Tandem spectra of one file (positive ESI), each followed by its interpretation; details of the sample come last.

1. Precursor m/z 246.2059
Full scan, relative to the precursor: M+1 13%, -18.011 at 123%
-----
• 85.0286  960 C4H5O2+
• 94.0895  290
• 106.0863  637 C4H12NO2+
• 146.1182  924 C7H16NO2+
• 218.7648  307
• 246.2064  1000 C13H28NO3+ (precursor)
-----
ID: Composition C13H28NO3+; not identified further. RT 68 s. CE 50.

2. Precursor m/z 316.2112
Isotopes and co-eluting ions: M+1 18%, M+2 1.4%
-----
• 57.0697  18
• 58.0651  37
• 62.0599  68 C2H8NO+
• 67.0542  23
• 81.0697  169 C6H9+
• 84.0806  102 C5H10N+
• 95.0854  25
• 102.0912  1000 C5H12NO+
• 115.0388  61 C5H7O3+
• 123.1167  201 C9H15+
• 128.1069  47 C7H14NO+
• 184.1698  11
• 316.2115  172 C16H30NO5+ (precursor)
-----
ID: Ion C16H30NO5+, likely [M+H]+ of C16H29NO5; structure open. RT 62 s. CE 50.
Chance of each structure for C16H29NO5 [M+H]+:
- COC(=O)CCC(=O)OCCN1C(C)(C)CC(O)CC1(C)C 0.11
- CC1(C)CC(OC(=O)CCCC(=O)O)CC(C)(C)N1CCO (in silico) 0.03
- COC(=O)CCC(=O)OC1CC(C)(C)N(CCO)C(C)(C)C1 (in silico) 0.03
- other 0.83

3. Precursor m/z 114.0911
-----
• 44.0494  636 C2H6N+ loss of C4H6O
• 62.0476  37
• 64.0483  39
• 69.0699  67 C5H9+ loss of CH3NO
• 72.0809  52 C4H10N+ loss of C2H2O
• 79.0544  61 C6H7+ loss of H2O + NH3
• 85.9690  32
• 86.0712  65
• 96.0809  52 C6H10N+ loss of H2O
• 114.0911  1000 C6H12NO+ (precursor)
-----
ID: Composition C6H12NO+; not identified further. RT 70 s. CE 50.
Chance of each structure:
- Caprolactam, OC1=NCCCCC1 as [M+H]+ 0.25
- Aminocaproic acid, NCCCCCC(=O)O as [M+H-H2O]+ 0.04
- 2-iminohexan-3-one, CCCC(=O)C(C)=N as [M+H]+ 0.03
- other 0.68

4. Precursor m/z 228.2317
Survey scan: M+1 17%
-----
• 55.0541  471 C4H7+
• 69.0700  925 C5H9+
• 95.0849  432 C7H11+
• 228.2324  1000 C14H30NO+ (precursor)
-----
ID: Composition C14H30NO+; not identified further. RT 63 s. CE 50.

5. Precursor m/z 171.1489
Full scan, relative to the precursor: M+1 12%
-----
• 46.0652  882 C2H8N+
• 55.0543  370 C4H7+
• 72.0444  1000 C3H6NO+ loss of C6H13N
• 89.0707  478 C3H9N2O+ loss of C6H10
• 171.1489  560 C9H19N2O+ (precursor)
-----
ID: Ion C9H19N2O+, likely [M+H]+ of C9H18N2O; structure open. Likely class: Organic carbonic acids and derivatives. RT 67 s. CE 50.
Chance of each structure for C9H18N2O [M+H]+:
- 3-Cyclohexyl-1,1-dimethylurea, CN(C)C(=O)NC1CCCCC1 0.19
- other 0.81

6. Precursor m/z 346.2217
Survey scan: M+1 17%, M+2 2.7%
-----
• 57.0699  20
• 58.0650  42 C3H8N+
• 62.0600  70 C2H8NO+
• 67.0541  20
• 81.0698  196 C6H9+
• 84.0807  137 C5H10N+
• 95.0857  28
• 101.0233  47 C4H5O3+
• 102.0912  1000 C5H12NO+
• 123.1168  193 C9H15+
• 128.1067  46 C7H14NO+
• 145.0494  61 C6H9O4+
• 146.1176  59 C7H16NO2+
• 346.2222  159 C17H32NO6+ (precursor)
-----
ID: Composition C17H32NO6+; not identified further. RT 62 s. CE 50.

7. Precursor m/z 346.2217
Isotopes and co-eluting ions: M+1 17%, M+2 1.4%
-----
• 57.0698  17
• 58.0650  30
• 62.0599  74 C2H8NO+
• 67.0541  23
• 81.0697  168 C6H9+
• 84.0807  114 C5H10N+
• 95.0853  28
• 101.0232  41 C4H5O3+
• 102.0912  1000 C5H12NO+
• 123.1168  183 C9H15+
• 128.1069  38
• 145.0497  55 C6H9O4+
• 146.1176  64 C7H16NO2+
• 346.2220  227 C17H32NO6+ (precursor)
-----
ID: Composition C17H32NO6+; not identified further. RT 67 s. CE 50.

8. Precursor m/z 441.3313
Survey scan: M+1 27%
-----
• 58.0651  210 C3H8N+
• 81.0700  94 C6H9+
• 84.0804  140 C5H10N+
• 102.0912  1000 C5H12NO+
• 108.9793  27
• 123.1169  109 C9H15+
• 128.1076  44 C7H14NO+
• 140.1429  35
• 441.3309  225 C24H45N2O5+ (precursor)
-----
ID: Ion C24H45N2O5+, likely [M+H]+ of C24H44N2O5; structure open. Likely class: Piperidines. RT 65 s. CE 50.
Chance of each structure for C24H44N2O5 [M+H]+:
- CC1(C)CC(OC(=O)CCC(=O)OC2CC(C)(C)N(CCO)C(C)(C)C2)CC(C)(C)N1 (in silico) 0.16
- other 0.84

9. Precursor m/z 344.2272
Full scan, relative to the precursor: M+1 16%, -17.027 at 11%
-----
• 84.0870  42
• 87.0443  63 C4H7O2+
• 89.0595  1000 C4H9O2+
• 115.0561  178
• 133.0858  352 C6H13O3+
• 177.1119  52 C8H17O4+
• 199.7768  42
• 214.8704  42
• 303.1918  47
-----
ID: C14H30O8, seen as [M+NH4]+; assigned to heptaethylene glycol, OCCOCCOCCOCCOCCOCCOCCO. Likely class: Organooxygen compounds. RT 62 s. CE 50.
Chance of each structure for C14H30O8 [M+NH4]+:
- heptaethylene glycol, OCCOCCOCCOCCOCCOCCOCCO 0.91
- other 0.09

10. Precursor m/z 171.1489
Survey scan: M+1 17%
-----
• 46.0652  738 C2H8N+
• 55.0543  766 C4H7+
• 56.0577  222
• 57.0701  233 C4H9+
• 68.0744  170
• 72.0443  1000 C3H6NO+ loss of C6H13N
• 83.0856  312 C6H11+ loss of C3H8N2O
• 83.1168  194
• 89.0709  458 C3H9N2O+ loss of C6H10
• 171.1493  404 C9H19N2O+ (precursor)
-----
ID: C9H18N2O, seen as [M+H]+; assigned to 3-Cyclohexyl-1,1-dimethylurea, CN(C)C(=O)NC1CCCCC1. RT 62 s. CE 50.
Chance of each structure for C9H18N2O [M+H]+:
- 3-Cyclohexyl-1,1-dimethylurea, CN(C)C(=O)NC1CCCCC1 0.90
- other 0.10

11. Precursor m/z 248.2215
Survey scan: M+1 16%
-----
• 57.0698  203 C4H9+
• 62.0602  18
• 69.0699  94 C5H9+
• 70.0651  154 C4H8N+
• 88.0756  280 C4H10NO+
• 88.9169  14
• 106.0861  1000 C4H12NO2+
• 248.2225  21 C13H30NO3+ (precursor)
-----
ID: Composition C13H30NO3+; not identified further. Likely class: Organonitrogen compounds. RT 62 s. CE 50.

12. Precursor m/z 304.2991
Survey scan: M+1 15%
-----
• 58.0651  407 C3H8N+
• 81.0700  91 C6H9+
• 91.0541  1000 C7H7+
• 102.0914  337
• 103.0942  72
• 104.8686  39
• 123.1171  55 C9H15+
• 212.2375  258 C14H30N+ loss of C7H8
• 304.2995  658 C21H38N+ (precursor)
-----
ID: [M]+ of C21H38N: Benzododecinium, CCCCCCCCCCCC[N+](C)(C)Cc1ccccc1, or an isomer much like it. Likely class: Benzene and substituted derivatives. RT 65 s. CE 50.
Chance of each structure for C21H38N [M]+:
- Benzododecinium, CCCCCCCCCCCC[N+](C)(C)Cc1ccccc1 0.94
- other 0.06

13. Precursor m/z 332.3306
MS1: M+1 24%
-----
• 58.0650  419 C3H8N+
• 91.0541  1000 C7H7+
• 240.2684  255 C16H34N+ loss of C7H8
• 332.3307  813 C23H42N+ (precursor)
-----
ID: [M]+ of C23H42N: Benzyl-dimethyl-tetradecylammonium, CCCCCCCCCCCCCC[N+](C)(C)Cc1ccccc1, or an isomer much like it. Likely class: Benzene and substituted derivatives. RT 68 s. CE 50.
Chance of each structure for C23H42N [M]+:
- Benzyl-dimethyl-tetradecylammonium, CCCCCCCCCCCCCC[N+](C)(C)Cc1ccccc1 0.97
- other 0.03

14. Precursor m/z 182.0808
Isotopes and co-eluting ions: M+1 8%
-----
• 57.9389  22
• 67.0543  55 C5H7+
• 94.0648  179 C6H8N+ loss of C3H4O3
• 103.1288  19
• 106.0656  50 C7H8N+ loss of C2H4O3
• 122.0597  117 C7H8NO+ loss of C2H4O2
• 139.1743  20
• 150.0548  1000 C8H8NO2+ loss of CH4O
-----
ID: Ion C9H12NO3+, likely [M+H]+ of C9H11NO3; structure open. RT 70 s. CE 50.
Chance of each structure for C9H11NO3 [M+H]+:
- 3-hydroxy-5-(methoxymethyl)-2-methylpyridine-4-carbaldehyde, COCc1cnc(C)c(O)c1C=O 0.13
- 1-methoxy-6-methyl-1,3-dihydrofuro[3,4-c]pyridin-7-ol, COC1OCc2cnc(C)c(O)c21 0.07
- other 0.80

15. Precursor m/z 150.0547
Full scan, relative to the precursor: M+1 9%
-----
• 41.0385  16
• 42.0338  15
• 53.0386  72 C4H5+ loss of C4H3NO2
• 65.0386  22
• 67.0542  297 C5H7+ loss of C3HNO2
• 77.0385  20
• 79.0541  33 C6H7+ loss of C2HNO2
• 94.0650  572 C6H8N+ loss of C2O2
• 96.0444  13
• 106.0650  136 C7H8N+ loss of CO2
• 122.0599  295 C7H8NO+ loss of CO
• 150.0549  1000 C8H8NO2+ (precursor)
-----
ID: Composition C8H8NO2+; not identified further. Likely class: Pyridines and derivatives. RT 70 s. CE 50.

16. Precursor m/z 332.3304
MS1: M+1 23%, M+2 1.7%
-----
• 58.0650  412 C3H8N+
• 84.0740  19
• 86.9846  19
• 91.0541  1000 C7H7+
• 240.2682  254 C16H34N+ loss of C7H8
• 332.3310  619 C23H42N+ (precursor)
-----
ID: [M]+ of C23H42N: Benzyl-dimethyl-tetradecylammonium, CCCCCCCCCCCCCC[N+](C)(C)Cc1ccccc1, or an isomer much like it. Likely class: Benzene and substituted derivatives. RT 63 s. CE 50.
Chance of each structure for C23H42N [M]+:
- Benzyl-dimethyl-tetradecylammonium, CCCCCCCCCCCCCC[N+](C)(C)Cc1ccccc1 0.96
- other 0.04

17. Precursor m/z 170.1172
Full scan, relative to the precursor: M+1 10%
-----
• 42.0338  139 C2H4N+
• 55.0541  1000 C4H7+
• 57.0700  284 C4H9+
• 67.0544  248 C5H7+
• 79.0543  270 C6H7+ loss of C3H9NO2
• 81.0697  186 C6H9+ loss of C3H7NO2
• 83.0855  434 C6H11+ loss of C3H5NO2
• 86.0601  180 C4H8NO+ loss of C5H8O
• 93.0701  136 C7H9+ loss of C2H7NO2
• 97.1009  554 C7H13+ loss of C2H3NO2
• 107.0857  258 C8H11+ loss of CH5NO2
• 124.1124  219 C8H14N+ loss of CH2O2
• 125.0962  385 C8H13O+ loss of CH3NO
• 142.1227  170 C8H16NO+ loss of CO
-----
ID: Composition C9H16NO2+; not identified further. RT 62 s. CE 50.

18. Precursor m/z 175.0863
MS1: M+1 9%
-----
• 51.0362  242
• 122.9684  237
• 130.0654  866 C9H8N+ loss of CH3NO
• 132.0444  1000 C8H6NO+ loss of C2H5N
• 157.0771  248
• 158.0604  562 C10H8NO+ loss of NH3
-----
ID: Composition C10H11N2O+; not identified further. RT 66 s. CE 50.

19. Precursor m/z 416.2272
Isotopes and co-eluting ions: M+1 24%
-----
• 81.0698  819 C6H9+
• 84.0809  399 C5H10N+
• 95.0856  355 C7H11+
• 95.9630  356
• 99.0443  527 C5H7O2+
• 111.0443  377 C6H7O2+
• 119.0852  521 C9H11+
• 123.1172  972 C9H15+
• 144.1227  369
• 145.0500  473 C6H9O4+
• 159.0657  980 C7H11O4+
• 202.1074  700 C9H16NO4+
• 216.1234  1000 C10H18NO4+
• 398.1134  363
-----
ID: Ion C20H34NO8+, likely [M+H]+ of C20H33NO8; structure open. RT 62 s. CE 50.
Chance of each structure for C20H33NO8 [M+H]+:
- COC(=O)CCC(=O)OCCN1C(C)(C)CC(OC(=O)CCC(=O)O)CC1(C)C (in silico) 0.18
- other 0.82

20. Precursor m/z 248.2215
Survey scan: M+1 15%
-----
• 57.0698  229 C4H9+
• 69.0698  53 C5H9+
• 70.0649  135 C4H8N+
• 88.0754  267 C4H10NO+
• 94.0403  24
• 106.0861  1000 C4H12NO2+
• 136.8443  26
-----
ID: Composition C13H30NO3+; not identified further. Likely class: Organonitrogen compounds. RT 67 s. CE 50.

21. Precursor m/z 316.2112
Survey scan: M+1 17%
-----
• 62.0602  91 C2H8NO+
• 81.0697  176 C6H9+
• 84.0807  147 C5H10N+
• 102.0913  1000 C5H12NO+
• 115.0393  77 C5H7O3+
• 123.1165  167 C9H15+
• 128.1072  69 C7H14NO+
• 137.0798  31
• 316.2126  115 C16H30NO5+ (precursor)
-----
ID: Ion C16H30NO5+, likely [M+H]+ of C16H29NO5; structure open. Likely class: Fatty Acyls. RT 67 s. CE 50.
Chance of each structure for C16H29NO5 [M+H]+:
- COC(=O)CCC(=O)OCCN1C(C)(C)CC(O)CC1(C)C 0.11
- CC1(C)CC(OC(=O)CCCC(=O)O)CC(C)(C)N1CCO (in silico) 0.03
- COC(=O)CCC(=O)OC1CC(C)(C)N(CCO)C(C)(C)C1 (in silico) 0.03
- other 0.83

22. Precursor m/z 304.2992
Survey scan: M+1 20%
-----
• 58.0650  376 C3H8N+
• 91.0541  1000 C7H7+
• 102.0915  68
• 104.0968  23
• 122.0903  21
• 212.2366  244 C14H30N+ loss of C7H8
• 304.2995  511 C21H38N+ (precursor)
-----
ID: Composition C21H38N+; not identified further. Likely class: Benzene and substituted derivatives. RT 70 s. CE 50.

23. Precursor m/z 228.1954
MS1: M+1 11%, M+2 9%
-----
• 55.0541  928 C4H7+
• 68.9994  611
• 81.0700  1000 C6H9+
• 95.0855  665 C7H11+
• 130.0494  612
• 162.9356  613
-----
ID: Composition C13H26NO2+; not identified further. RT 68 s. CE 50.
Chance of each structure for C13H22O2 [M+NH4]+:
- Neryl propionate, CCC(=O)OCC=C(C)CCC=C(C)C 0.30
- 1,5-Dimethyl-1-vinylhex-4-enyl propionate, C=CC(C)(CCC=C(C)C)OC(=O)CC 0.04
- other 0.66

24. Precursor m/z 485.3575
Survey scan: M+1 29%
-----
• 56.9431  11
• 58.0651  29
• 81.0697  73 C6H9+
• 84.0807  114 C5H10N+
• 102.0912  1000 C5H12NO+
• 123.1169  71 C9H15+
• 128.1073  43 C7H14NO+
• 184.1702  23
• 302.1953  66 C15H28NO5+
• 316.2162  12
• 485.3578  229 C26H49N2O6+ (precursor)
-----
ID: Composition C26H49N2O6+; not identified further. Likely class: Piperidines. RT 70 s. CE 50.

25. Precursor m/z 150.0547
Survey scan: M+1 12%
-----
• 53.0385  83 C4H5+ loss of C4H3NO2
• 65.0386  37 C5H5+ loss of C3H3NO2
• 67.0541  284 C5H7+ loss of C3HNO2
• 88.0174  24
• 94.0650  550 C6H8N+ loss of C2O2
• 106.0650  188 C7H8N+ loss of CO2
• 122.0599  337 C7H8NO+ loss of CO
• 150.0548  1000 C8H8NO2+ (precursor)
-----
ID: Composition C8H8NO2+; not identified further. RT 60 s. CE 50.

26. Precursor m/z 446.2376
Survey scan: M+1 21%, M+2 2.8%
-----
• 58.0653  47 C3H8N+
• 62.0601  58 C2H8NO+
• 81.0699  165 C6H9+
• 84.0806  167 C5H10N+
• 95.0857  24
• 99.0440  32
• 101.0236  37
• 102.0912  1000 C5H12NO+
• 123.1167  175 C9H15+
• 128.1072  56 C7H14NO+
• 145.0496  92 C6H9O4+
• 202.1089  29
• 246.1341  57 C11H20NO5+
• 446.2338  92 C21H36NO9+ (precursor)
-----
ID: Best ion formula, uncertain: C21H36NO9+. RT 62 s. CE 50.

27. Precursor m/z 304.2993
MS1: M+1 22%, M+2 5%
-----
• 58.0651  369 C3H8N+
• 91.0541  1000 C7H7+
• 102.0917  126
• 103.0953  39
• 212.2370  216 C14H30N+ loss of C7H8
• 276.0478  34
• 304.2994  485 C21H38N+ (precursor)
-----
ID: [M]+ of C21H38N: Benzododecinium, CCCCCCCCCCCC[N+](C)(C)Cc1ccccc1, or an isomer much like it. Likely class: Benzene and substituted derivatives. RT 60 s. CE 50.
Chance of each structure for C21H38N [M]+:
- Benzododecinium, CCCCCCCCCCCC[N+](C)(C)Cc1ccccc1 0.97
- other 0.03

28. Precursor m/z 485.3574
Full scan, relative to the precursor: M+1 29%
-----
• 53.9295  15
• 58.0651  30
• 62.0599  23
• 81.0697  78 C6H9+
• 84.0806  125 C5H10N+
• 95.0855  14
• 102.0912  1000 C5H12NO+
• 123.1168  81 C9H15+
• 128.1070  57 C7H14NO+
• 184.1698  43 C11H22NO+
• 302.1960  86 C15H28NO5+
• 485.3579  336 C26H49N2O6+ (precursor)
-----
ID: Composition C26H49N2O6+; not identified further. Likely class: Piperidines. RT 65 s. CE 50.

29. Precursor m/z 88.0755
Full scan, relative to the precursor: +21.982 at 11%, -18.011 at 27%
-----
• 42.0340  94 C2H4N+ loss of C2H6O
• 43.0178  218 C2H3O+ loss of C2H7N
• 44.0496  82 C2H6N+ loss of C2H4O
• 44.9881  81
• 55.8936  80
• 70.0652  445 C4H8N+ loss of H2O
• 88.0756  1000 C4H10NO+ (precursor)
-----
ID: Composition C4H10NO+; not identified further. May be an in-source fragment. RT 68 s. CE 50.

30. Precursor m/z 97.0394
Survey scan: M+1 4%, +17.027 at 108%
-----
• 41.0313  32
• 42.0337  36 C2H4N+ loss of C2HNO
• 43.0653  36
• 69.0446  285 C3H5N2+ loss of CO
• 97.0395  1000 C4H5N2O+ (precursor)
-----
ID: Ion C4H5N2O+, likely [M+H]+ of C4H4N2O; structure open. RT 71 s. CE 50.
Chance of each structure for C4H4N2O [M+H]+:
- Pyrimidone, Oc1ncccn1 0.16
- 1H-imidazole-5-carbaldehyde, O=Cc1cnc[nH]1 0.15
- 2-Hydroxypyrazine, O=c1cncc[nH]1 0.04
- other 0.65

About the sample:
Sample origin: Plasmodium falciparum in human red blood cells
Mass spectrometer: Thermo Orbitrap Exploris 240
Health: infected
Treatment: vehicle (DMSO)
Material: red blood cells
Time: 8 h
Strain: PfD7-GFP
This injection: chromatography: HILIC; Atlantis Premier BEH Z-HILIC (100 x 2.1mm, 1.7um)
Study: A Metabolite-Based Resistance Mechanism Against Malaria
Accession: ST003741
